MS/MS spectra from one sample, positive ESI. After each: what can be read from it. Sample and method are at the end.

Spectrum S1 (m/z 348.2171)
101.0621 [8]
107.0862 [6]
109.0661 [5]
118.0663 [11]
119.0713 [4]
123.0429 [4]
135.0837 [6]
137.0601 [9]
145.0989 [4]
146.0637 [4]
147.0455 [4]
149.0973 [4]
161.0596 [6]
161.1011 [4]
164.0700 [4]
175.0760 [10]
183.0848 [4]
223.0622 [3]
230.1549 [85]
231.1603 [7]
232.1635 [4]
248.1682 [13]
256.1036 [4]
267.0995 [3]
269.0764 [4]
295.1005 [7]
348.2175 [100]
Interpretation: Composition C20H30NO4+; not identified further. Confidence 1.00. RT = 231 s.
Peaks:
  m/z 348.2175 C20H30NO4+ (precursor)
  m/z 248.1682 C15H22NO2+ loss of C5H8O2
  m/z 230.1549 C15H20NO+ loss of C5H10O3
  m/z 175.0760 C11H11O2+ loss of C9H19NO2
  m/z 164.0700 C9H10NO2+ loss of C11H20O2
  m/z 161.0596 C10H9O2+ loss of C10H21NO2
  m/z 149.0973 C10H13O+ loss of C10H17NO3
  m/z 147.0455 C9H7O2+
  m/z 137.0601 C8H9O2+
  m/z 118.0663 C8H8N+
  m/z 109.0661 C7H9O+
  m/z 107.0862 C8H11+

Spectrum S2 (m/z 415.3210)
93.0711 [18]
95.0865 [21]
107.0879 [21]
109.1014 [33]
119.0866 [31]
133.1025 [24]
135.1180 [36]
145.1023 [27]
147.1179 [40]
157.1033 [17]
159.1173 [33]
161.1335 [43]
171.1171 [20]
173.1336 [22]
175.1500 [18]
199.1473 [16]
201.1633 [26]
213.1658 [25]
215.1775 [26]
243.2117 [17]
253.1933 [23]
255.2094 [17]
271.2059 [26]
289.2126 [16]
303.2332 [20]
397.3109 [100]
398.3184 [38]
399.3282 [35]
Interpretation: Composition C27H43O3+; not identified further. Confidence 1.00. RT = 419 s.
Peaks:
  m/z 397.3109 C27H41O2+ loss of H2O
  m/z 303.2332 C20H31O2+ loss of C7H12O
  m/z 271.2059 C19H27O+ loss of C8H16O2
  m/z 243.2117 C18H27+ loss of C9H16O3
  m/z 213.1658 C16H21+
  m/z 201.1633 C15H21+
  m/z 199.1473 C15H19+
  m/z 175.1500 C13H19+
  m/z 173.1336 C13H17+
  m/z 171.1171 C13H15+
  m/z 161.1335 C12H17+
  m/z 159.1173 C12H15+
  m/z 157.1033 C12H13+
  m/z 147.1179 C11H15+
  m/z 145.1023 C11H13+
  m/z 135.1180 C10H15+
  m/z 133.1025 C10H13+
  m/z 119.0866 C9H11+
  m/z 109.1014 C8H13+
  m/z 107.0879 C8H11+
  m/z 95.0865 C7H11+
  m/z 93.0711 C7H9+

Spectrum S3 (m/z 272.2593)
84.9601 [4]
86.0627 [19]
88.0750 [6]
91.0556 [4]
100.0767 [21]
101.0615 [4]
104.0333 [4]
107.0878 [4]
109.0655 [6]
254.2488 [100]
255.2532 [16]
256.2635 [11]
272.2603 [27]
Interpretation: C16H34NO2+; most likely C16H33NO2 as [M+H]+. No structure assigned. Confidence 0.79. RT = 324 s.
Chance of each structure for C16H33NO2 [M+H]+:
  0.11 CCCCCCCCCCCCN1CCOC(O)C1 (in silico)
  0.89 something else
Peaks:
  m/z 272.2603 C16H34NO2+ (precursor)
  m/z 254.2488 C16H32NO+ loss of H2O
  m/z 109.0655 C7H9O+ loss of C9H25NO
  m/z 100.0767 C5H10NO+ loss of C11H24O
  m/z 88.0750 C4H10NO+ loss of C12H24O

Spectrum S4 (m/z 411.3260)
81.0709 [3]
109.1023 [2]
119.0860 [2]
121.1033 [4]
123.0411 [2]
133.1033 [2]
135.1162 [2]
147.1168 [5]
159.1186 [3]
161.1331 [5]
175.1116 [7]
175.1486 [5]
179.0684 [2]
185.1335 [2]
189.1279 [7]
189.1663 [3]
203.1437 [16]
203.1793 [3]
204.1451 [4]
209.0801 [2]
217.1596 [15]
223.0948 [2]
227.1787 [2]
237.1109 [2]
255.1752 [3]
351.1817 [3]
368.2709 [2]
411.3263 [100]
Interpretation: Composition C28H43O2+; not identified further. Confidence 0.99. RT = 446 s.
Peaks:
  m/z 411.3263 C28H43O2+ (precursor)
  m/z 255.1752 C18H23O+ loss of C10H20O
  m/z 227.1787 C17H23+ loss of C11H20O2
  m/z 217.1596 C15H21O+ loss of C13H22O
  m/z 203.1793 C15H23+
  m/z 203.1437 C14H19O+
  m/z 189.1663 C14H21+
  m/z 189.1279 C13H17O+
  m/z 185.1335 C14H17+
  m/z 175.1486 C13H19+
  m/z 175.1116 C12H15O+
  m/z 161.1331 C12H17+
  m/z 159.1186 C12H15+
  m/z 147.1168 C11H15+
  m/z 135.1162 C10H15+
  m/z 133.1033 C10H13+
  m/z 121.1033 C9H13+
  m/z 119.0860 C9H11+
  m/z 109.1023 C8H13+
  m/z 81.0709 C6H9+

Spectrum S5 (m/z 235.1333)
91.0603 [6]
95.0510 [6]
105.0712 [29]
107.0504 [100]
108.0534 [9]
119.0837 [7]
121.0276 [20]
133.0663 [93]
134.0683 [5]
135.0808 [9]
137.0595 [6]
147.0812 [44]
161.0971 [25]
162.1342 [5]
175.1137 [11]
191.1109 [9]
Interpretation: Composition C14H19O3+; not identified further. Confidence 1.00. RT = 314 s.
Peaks:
  m/z 175.1137 C12H15O+ loss of C2H4O2
  m/z 161.0971 C11H13O+ loss of C3H6O2
  m/z 147.0812 C10H11O+ loss of C4H8O2
  m/z 137.0595 C8H9O2+ loss of C6H10O
  m/z 135.0808 C9H11O+ loss of C5H8O2
  m/z 133.0663 C9H9O+ loss of C5H10O2
  m/z 121.0276 C7H5O2+ loss of C7H14O
  m/z 107.0504 C7H7O+ loss of C7H12O2
  m/z 105.0712 C8H9+ loss of C6H10O3
  m/z 95.0510 C6H7O+ loss of C8H12O2

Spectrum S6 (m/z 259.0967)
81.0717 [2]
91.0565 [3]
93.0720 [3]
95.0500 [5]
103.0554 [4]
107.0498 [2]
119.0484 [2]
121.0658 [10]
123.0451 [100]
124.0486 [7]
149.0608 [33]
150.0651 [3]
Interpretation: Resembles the [M+H]+ spectrum of Equol (Oc1ccc(C2COc3cc(O)ccc3C2)cc1, m/z 243.1016); the precursor differs by +O. That gives C15H14O4 ([M+H]+). Treat the relationship as a lead only. RT = 238 s.
Peaks:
  m/z 149.0608 C9H9O2+ loss of C6H6O2
  m/z 121.0658 C8H9O+ loss of C7H6O3
  m/z 119.0484 C8H7O+ loss of C7H8O3
  m/z 107.0498 C7H7O+ loss of C8H8O3
  m/z 103.0554 C8H7+ loss of C7H8O4
  m/z 95.0500 C6H7O+ loss of C9H8O3
  m/z 91.0565 C7H7+ loss of C8H8O4

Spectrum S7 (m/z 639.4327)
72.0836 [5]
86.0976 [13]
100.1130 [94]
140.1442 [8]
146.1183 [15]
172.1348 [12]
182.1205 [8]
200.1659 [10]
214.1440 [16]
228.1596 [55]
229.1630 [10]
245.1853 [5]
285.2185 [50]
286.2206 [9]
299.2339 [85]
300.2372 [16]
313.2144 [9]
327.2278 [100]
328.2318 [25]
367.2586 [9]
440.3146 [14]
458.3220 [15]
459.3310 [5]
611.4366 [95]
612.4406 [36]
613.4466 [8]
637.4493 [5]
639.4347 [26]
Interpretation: C33H59N4O8+; most likely C33H58N4O8 as [M+H]+. No structure assigned. Confidence 1.00. RT = 455 s.
Chance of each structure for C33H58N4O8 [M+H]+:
  0.23 Sporidesmolide-I, CC(C)CC1N=C(O)C(C(C)C)N=C(O)C(C(C)C)OC(=O)C(CC(C)C)N(C)C(=O)C(C(C)C)N=C(O)C(C(C)C)OC1=O
  0.22 CC(C)CC1NC(=O)C(C(C)C)NC(=O)CC(C)COC(=O)C(CC(C)C)N(C)C(=O)C(C(C)C)NC(=O)C(C(C)C)OC1=O
  0.55 something else
Peaks:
  m/z 639.4347 C33H59N4O8+ (precursor)
  m/z 611.4366 C32H59N4O7+ loss of CO
  m/z 458.3220 C23H44N3O6+ loss of C10H15NO2
  m/z 440.3146 C23H42N3O5+ loss of C10H17NO3
  m/z 313.2144 C16H29N2O4+
  m/z 299.2339 C16H31N2O3+
  m/z 285.2185 C15H29N2O3+
  m/z 245.1853 C12H25N2O3+
  m/z 228.1596 C12H22NO3+
  m/z 214.1440 C11H20NO3+
  m/z 200.1659 C11H22NO2+
  m/z 182.1205 C10H16NO2+
  m/z 172.1348 C9H18NO2+
  m/z 146.1183 C7H16NO2+
  m/z 140.1442 C9H18N+
  m/z 100.1130 C6H14N+
  m/z 86.0976 C5H12N+

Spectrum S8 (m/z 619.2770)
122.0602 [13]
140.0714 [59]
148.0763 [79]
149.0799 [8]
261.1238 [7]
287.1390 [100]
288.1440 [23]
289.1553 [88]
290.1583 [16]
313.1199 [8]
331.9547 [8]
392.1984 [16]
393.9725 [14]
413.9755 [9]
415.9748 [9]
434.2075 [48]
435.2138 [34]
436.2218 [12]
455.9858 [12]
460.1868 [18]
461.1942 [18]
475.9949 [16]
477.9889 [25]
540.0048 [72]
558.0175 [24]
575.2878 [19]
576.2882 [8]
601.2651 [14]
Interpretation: C33H39N4O8+; most likely C33H38N4O8 as [M+H]+. No structure assigned. Confidence 0.92. RT = 265 s.
Chance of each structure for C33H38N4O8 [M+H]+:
  0.20 C=CC1=C(C)C(Cc2[nH]c(C3c4[nH]c(CC5NC(=O)C(C)=C5CCO)c(C)c4C(=O)C3C(=O)O)c(CCC(=O)O)c2C)NC1=O (in silico)
  0.80 something else
Peaks:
  m/z 601.2651 C33H37N4O7+ loss of H2O
  m/z 575.2878 C32H39N4O6+ loss of CO2
  m/z 392.1984 C23H26N3O3+
  m/z 313.1199 C17H17N2O4+
  m/z 148.0763 C9H10NO+
  m/z 140.0714 C7H10NO2+
  m/z 122.0602 C7H8NO+

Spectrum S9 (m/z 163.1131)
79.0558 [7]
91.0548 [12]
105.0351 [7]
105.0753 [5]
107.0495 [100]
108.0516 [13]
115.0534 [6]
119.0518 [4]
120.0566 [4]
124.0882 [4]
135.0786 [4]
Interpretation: Composition C11H15O+; not identified further. Confidence 0.99. RT = 276 s.
Peaks:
  m/z 115.0534 C9H7+ loss of C2H8O
  m/z 107.0495 C7H7O+ loss of C4H8
  m/z 105.0351 C7H5O+ loss of C4H10
  m/z 91.0548 C7H7+ loss of C4H8O
  m/z 79.0558 C6H7+ loss of C5H8O

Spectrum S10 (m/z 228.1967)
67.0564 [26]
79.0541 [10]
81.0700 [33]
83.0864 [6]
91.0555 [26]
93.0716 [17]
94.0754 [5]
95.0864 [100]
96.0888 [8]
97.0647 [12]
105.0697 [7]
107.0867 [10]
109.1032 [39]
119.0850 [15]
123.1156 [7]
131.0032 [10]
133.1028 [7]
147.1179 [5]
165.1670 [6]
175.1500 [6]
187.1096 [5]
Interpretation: Composition C13H26NO2+; not identified further. Confidence 1.00. RT = 301 s.
Peaks:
  m/z 175.1500 C13H19+ loss of 2 H2O + NH3
  m/z 147.1179 C11H15+ loss of C2H11NO2
  m/z 133.1028 C10H13+ loss of C3H13NO2
  m/z 119.0850 C9H11+ loss of C4H15NO2
  m/z 109.1032 C8H13+ loss of C5H13NO2
  m/z 107.0867 C8H11+ loss of C5H15NO2
  m/z 105.0697 C8H9+ loss of C5H17NO2
  m/z 97.0647 C6H9O+ loss of C7H17NO
  m/z 95.0864 C7H11+ loss of C6H15NO2
  m/z 93.0716 C7H9+ loss of C6H17NO2
  m/z 91.0555 C7H7+ loss of C6H19NO2
  m/z 83.0864 C6H11+ loss of C7H15NO2
  m/z 81.0700 C6H9+ loss of C7H17NO2
  m/z 79.0541 C6H7+ loss of C7H19NO2

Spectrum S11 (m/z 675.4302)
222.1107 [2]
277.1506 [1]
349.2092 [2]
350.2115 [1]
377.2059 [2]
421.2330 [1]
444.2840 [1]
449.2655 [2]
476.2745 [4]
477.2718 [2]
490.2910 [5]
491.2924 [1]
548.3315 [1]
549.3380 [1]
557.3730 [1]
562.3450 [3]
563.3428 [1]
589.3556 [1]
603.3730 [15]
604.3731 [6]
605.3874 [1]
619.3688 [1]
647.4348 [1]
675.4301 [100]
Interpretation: C34H60N4NaO8+; most likely C34H60N4O8 as [M+Na]+. No structure assigned. Confidence 0.97. RT = 464 s.
Chance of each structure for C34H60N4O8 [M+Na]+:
  0.06 CC(C)CC1NC(=O)C(C(C)C)NC(=O)C(C(C)C)OC(=O)C(CC(C)C)N(C)C(=O)C(C(C)C)NC(=O)C(CC(C)C)OC1=O
  0.05 Sporidesmolide II, CCC(C)C1N=C(O)C(C(C)C)OC(=O)C(CC(C)C)N(C)C(=O)C(C(C)C)N=C(O)C(C(C)C)OC(=O)C(CC(C)C)N=C1O
  0.04 CC(C)CC1C(=O)OC(C(C)C)C(=O)NC(C(C)C)C(=O)N(C)C(CC(C)C)C(=O)OC(C(C)C)C(=O)NC(C(C)C)C(=O)N1C (in silico)
  0.03 CCC(C)C1C(=O)OC(C(C)C)C(=O)NC(C(C)C)C(=O)N(C)C(CC(C)C)C(=O)OC(C(C)C)C(=O)NC(C(C)C)C(=O)N1C (in silico)
  0.82 something else
Peaks:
  m/z 675.4301 C34H60N4NaO8+ (precursor)
  m/z 619.3688 C30H52N4NaO8+ loss of C4H8

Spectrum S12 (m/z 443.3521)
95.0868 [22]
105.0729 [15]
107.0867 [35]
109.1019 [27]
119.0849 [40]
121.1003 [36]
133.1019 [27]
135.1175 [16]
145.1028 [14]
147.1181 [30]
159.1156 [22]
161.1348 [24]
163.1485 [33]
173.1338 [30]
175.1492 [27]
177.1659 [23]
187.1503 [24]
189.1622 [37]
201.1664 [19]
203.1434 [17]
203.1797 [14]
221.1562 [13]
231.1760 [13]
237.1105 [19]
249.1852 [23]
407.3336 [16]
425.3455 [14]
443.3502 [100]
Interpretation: Composition C29H47O3+; not identified further. Confidence 1.00. RT = 392 s.
Peaks:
  m/z 443.3502 C29H47O3+ (precursor)
  m/z 425.3455 C29H45O2+ loss of H2O
  m/z 407.3336 C29H43O+ loss of 2 H2O
  m/z 249.1852 C16H25O2+ loss of C13H22O
  m/z 231.1760 C16H23O+
  m/z 221.1562 C14H21O2+
  m/z 203.1797 C15H23+
  m/z 203.1434 C14H19O+
  m/z 201.1664 C15H21+
  m/z 187.1503 C14H19+
  m/z 177.1659 C13H21+
  m/z 175.1492 C13H19+
  m/z 173.1338 C13H17+
  m/z 163.1485 C12H19+
  m/z 161.1348 C12H17+
  m/z 147.1181 C11H15+
  m/z 145.1028 C11H13+
  m/z 135.1175 C10H15+
  m/z 133.1019 C10H13+
  m/z 121.1003 C9H13+
  m/z 119.0849 C9H11+
  m/z 109.1019 C8H13+
  m/z 107.0867 C8H11+
  m/z 95.0868 C7H11+

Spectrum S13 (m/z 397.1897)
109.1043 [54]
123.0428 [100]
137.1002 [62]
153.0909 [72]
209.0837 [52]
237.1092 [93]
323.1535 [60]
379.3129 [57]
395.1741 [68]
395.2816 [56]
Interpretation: Unknown. RT = 382 s

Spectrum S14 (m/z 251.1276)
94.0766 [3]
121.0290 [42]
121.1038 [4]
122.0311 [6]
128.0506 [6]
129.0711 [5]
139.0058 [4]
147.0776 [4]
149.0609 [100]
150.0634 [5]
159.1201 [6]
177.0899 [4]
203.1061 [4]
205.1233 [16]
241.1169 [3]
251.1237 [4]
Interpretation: C14H19O4+; most likely C14H18O4 as [M+H]+. No structure assigned. Confidence 0.97. RT = 291 s.
Peaks:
  m/z 205.1233 C13H17O2+ loss of CH2O2
  m/z 149.0609 C9H9O2+ loss of C5H10O2
  m/z 129.0711 C10H9+ loss of C4H10O4
  m/z 121.0290 C7H5O2+ loss of C7H14O2

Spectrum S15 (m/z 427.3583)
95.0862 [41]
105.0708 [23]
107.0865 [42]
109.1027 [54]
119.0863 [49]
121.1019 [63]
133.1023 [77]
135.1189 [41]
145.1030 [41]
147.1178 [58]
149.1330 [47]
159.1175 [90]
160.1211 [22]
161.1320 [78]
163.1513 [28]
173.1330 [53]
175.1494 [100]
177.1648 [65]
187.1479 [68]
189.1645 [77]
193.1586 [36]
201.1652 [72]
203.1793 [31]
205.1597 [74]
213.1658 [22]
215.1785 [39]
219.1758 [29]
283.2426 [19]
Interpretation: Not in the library, but it fragments like Soyaspongenol C (CC1(C)C=CC2(C)CCC3(C)C(=CCC4C5(C)CCC(O)C(C)(CO)C5CCC43C)C2C1) offset by -14.0157 = -CH2. That gives C29H46O2 ([M+H]+). Likely change: one CH2 fewer (demethylated form or lower homolog). The scaffold is a hypothesis. RT = 396 s.
Peaks:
  m/z 283.2426 C21H31+ loss of C8H16O2
  m/z 219.1758 C15H23O+
  m/z 215.1785 C16H23+
  m/z 213.1658 C16H21+
  m/z 205.1597 C14H21O+
  m/z 203.1793 C15H23+
  m/z 201.1652 C15H21+
  m/z 189.1645 C14H21+
  m/z 187.1479 C14H19+
  m/z 177.1648 C13H21+
  m/z 175.1494 C13H19+
  m/z 173.1330 C13H17+
  m/z 161.1320 C12H17+
  m/z 159.1175 C12H15+
  m/z 149.1330 C11H17+
  m/z 147.1178 C11H15+
  m/z 145.1030 C11H13+
  m/z 135.1189 C10H15+
  m/z 133.1023 C10H13+
  m/z 121.1019 C9H13+
  m/z 119.0863 C9H11+
  m/z 109.1027 C8H13+
  m/z 107.0865 C8H11+
  m/z 105.0708 C8H9+
  m/z 95.0862 C7H11+

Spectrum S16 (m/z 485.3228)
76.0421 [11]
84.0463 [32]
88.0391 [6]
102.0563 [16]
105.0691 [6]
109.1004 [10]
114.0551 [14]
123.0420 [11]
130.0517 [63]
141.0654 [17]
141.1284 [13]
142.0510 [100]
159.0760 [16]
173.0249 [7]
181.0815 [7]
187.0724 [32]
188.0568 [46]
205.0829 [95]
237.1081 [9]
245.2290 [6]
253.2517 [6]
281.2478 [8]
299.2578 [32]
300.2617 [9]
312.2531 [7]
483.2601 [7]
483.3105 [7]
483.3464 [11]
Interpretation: C25H45N2O7+; most likely C25H44N2O7 as [M+H]+. No structure assigned. Confidence 0.97. RT = 365 s.
Peaks:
  m/z 312.2531 C18H34NO3+ loss of C7H11NO4
  m/z 299.2578 C18H35O3+ loss of C7H10N2O4
  m/z 281.2478 C18H33O2+
  m/z 253.2517 C17H33O+
  m/z 245.2290 C18H29+
  m/z 205.0829 C7H13N2O5+
  m/z 188.0568 C7H10NO5+
  m/z 187.0724 C7H11N2O4+
  m/z 181.0815 C5H13N2O5+
  m/z 159.0760 C6H11N2O3+
  m/z 142.0510 C6H8NO3+
  m/z 141.1284 C9H17O+
  m/z 141.0654 C6H9N2O2+
  m/z 130.0517 C5H8NO3+
  m/z 114.0551 C5H8NO2+
  m/z 109.1004 C8H13+
  m/z 105.0691 C8H9+
  m/z 102.0563 C4H8NO2+
  m/z 88.0391 C3H6NO2+
  m/z 84.0463 C4H6NO+

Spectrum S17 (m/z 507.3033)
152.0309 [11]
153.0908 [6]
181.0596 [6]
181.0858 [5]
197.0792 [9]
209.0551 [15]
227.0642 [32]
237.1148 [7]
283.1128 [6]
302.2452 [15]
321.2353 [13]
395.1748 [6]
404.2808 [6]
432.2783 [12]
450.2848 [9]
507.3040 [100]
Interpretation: C25H44N2NaO7+; most likely C25H44N2O7 as [M+Na]+. No structure assigned. Confidence 0.96. RT = 365 s.
Chance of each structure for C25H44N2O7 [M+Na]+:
  0.43 O=CCCCCCCCCCCCCCCCCC(=O)NC(CCC(=O)NCC(=O)O)C(=O)O
  0.57 something else
Peaks:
  m/z 507.3040 C25H44N2NaO7+ (precursor)
  m/z 321.2353 C22H29N2+ loss of C3H15NaO7
  m/z 302.2452 C18H33NNaO+
  m/z 181.0596 C6H10N2NaO3+

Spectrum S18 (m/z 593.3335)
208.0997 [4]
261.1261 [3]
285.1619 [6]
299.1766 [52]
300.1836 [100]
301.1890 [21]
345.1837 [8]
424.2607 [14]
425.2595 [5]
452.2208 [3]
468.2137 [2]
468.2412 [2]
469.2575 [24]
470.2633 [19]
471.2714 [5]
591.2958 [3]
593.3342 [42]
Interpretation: C33H45N4O6+; most likely C33H44N4O6 as [M+H]+. No structure assigned. Class: Tetrapyrroles and derivatives. Confidence 0.97. RT = 263 s.
Chance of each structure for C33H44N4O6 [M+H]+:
  0.49 Urobilinogen, CCC1=C(C)C(Cc2[nH]c(Cc3[nH]c(CC4NC(=O)C(C)=C4CC)c(C)c3CCC(=O)O)c(CCC(=O)O)c2C)NC1=O
  0.04 CCC=C(C)C(Cc1[nH]c(C=C2N=C(CC3NC(=O)C(C)=C3CC)C(C)=C2CCC(=O)O)c(CCC(=O)O)c1C)NC=O
  0.47 something else
Peaks:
  m/z 593.3342 C33H45N4O6+ (precursor)
  m/z 471.2714 C30H35N2O3+ loss of C3H10N2O3
  m/z 470.2633 C26H36N3O5+ loss of C7H9NO
  m/z 469.2575 C28H37O6+ loss of C5H8N4
  m/z 424.2607 C25H34N3O3+ loss of C8H11NO3
  m/z 300.1836 C15H26NO5+
  m/z 299.1766 C18H23N2O2+
  m/z 285.1619 C17H21N2O2+

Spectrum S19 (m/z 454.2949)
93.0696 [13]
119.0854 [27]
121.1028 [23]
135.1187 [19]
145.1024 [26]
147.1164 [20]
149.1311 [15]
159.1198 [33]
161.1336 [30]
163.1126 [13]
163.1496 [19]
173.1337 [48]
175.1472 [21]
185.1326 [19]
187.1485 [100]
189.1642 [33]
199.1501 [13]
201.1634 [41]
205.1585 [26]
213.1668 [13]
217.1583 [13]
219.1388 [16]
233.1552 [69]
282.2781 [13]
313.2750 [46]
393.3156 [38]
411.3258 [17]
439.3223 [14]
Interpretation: Lipid: LPE 16:0 (C21H44NO7P, [M+H]+). The spectrum gives chain length, not branching or attachment site. RT = 386 s.
Peaks:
  m/z 313.2750 C19H37O3+ loss of C2H8NO4P
  m/z 282.2781 C18H36NO+ loss of C3H9O6P
  m/z 233.1552 C15H21O2+
  m/z 219.1388 C14H19O2+
  m/z 217.1583 C15H21O+
  m/z 213.1668 C16H21+
  m/z 205.1585 C14H21O+
  m/z 201.1634 C15H21+
  m/z 199.1501 C15H19+
  m/z 189.1642 C14H21+
  m/z 187.1485 C14H19+
  m/z 185.1326 C14H17+
  m/z 173.1337 C13H17+
  m/z 163.1496 C12H19+
  m/z 163.1126 C11H15O+
  m/z 161.1336 C12H17+
  m/z 147.1164 C11H15+
  m/z 145.1024 C11H13+
  m/z 135.1187 C10H15+
  m/z 121.1028 C9H13+
  m/z 119.0854 C9H11+
  m/z 93.0696 C7H9+

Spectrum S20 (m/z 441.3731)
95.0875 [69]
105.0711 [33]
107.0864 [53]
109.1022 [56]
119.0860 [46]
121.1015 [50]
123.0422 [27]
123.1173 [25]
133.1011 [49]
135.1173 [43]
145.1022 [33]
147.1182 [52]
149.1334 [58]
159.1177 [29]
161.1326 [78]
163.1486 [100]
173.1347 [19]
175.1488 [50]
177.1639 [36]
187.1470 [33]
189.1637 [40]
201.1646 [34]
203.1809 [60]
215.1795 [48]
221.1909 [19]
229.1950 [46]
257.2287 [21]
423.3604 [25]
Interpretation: Soyaspongenol C, C30H48O2, [M+H]+, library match (level 2). SMILES CC1(C)C=CC2(C)CCC3(C)C(=CCC4C5(C)CCC(O)C(C)(CO)C5CCC43C)C2C1. RT = 435 s.
Peaks:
  m/z 423.3604 C30H47O+ loss of H2O
  m/z 257.2287 C19H29+ loss of C11H20O2
  m/z 229.1950 C17H25+
  m/z 221.1909 C15H25O+
  m/z 215.1795 C16H23+
  m/z 203.1809 C15H23+
  m/z 201.1646 C15H21+
  m/z 189.1637 C14H21+
  m/z 177.1639 C13H21+
  m/z 175.1488 C13H19+
  m/z 173.1347 C13H17+
  m/z 163.1486 C12H19+
  m/z 161.1326 C12H17+
  m/z 159.1177 C12H15+
  m/z 149.1334 C11H17+
  m/z 147.1182 C11H15+
  m/z 145.1022 C11H13+
  m/z 135.1173 C10H15+
  m/z 133.1011 C10H13+
  m/z 123.1173 C9H15+
  m/z 121.1015 C9H13+
  m/z 119.0860 C9H11+
  m/z 109.1022 C8H13+
  m/z 107.0864 C8H11+
  m/z 105.0711 C8H9+
  m/z 95.0875 C7H11+

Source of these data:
Species: Ceratotherium simum simum
Mass spectrometer: maXis
Study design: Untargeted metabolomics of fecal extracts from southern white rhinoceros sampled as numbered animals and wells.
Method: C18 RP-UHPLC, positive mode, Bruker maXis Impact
Extract: methanol
Material: feces
Dataset: SD Zoo - TheWilds - Maxis
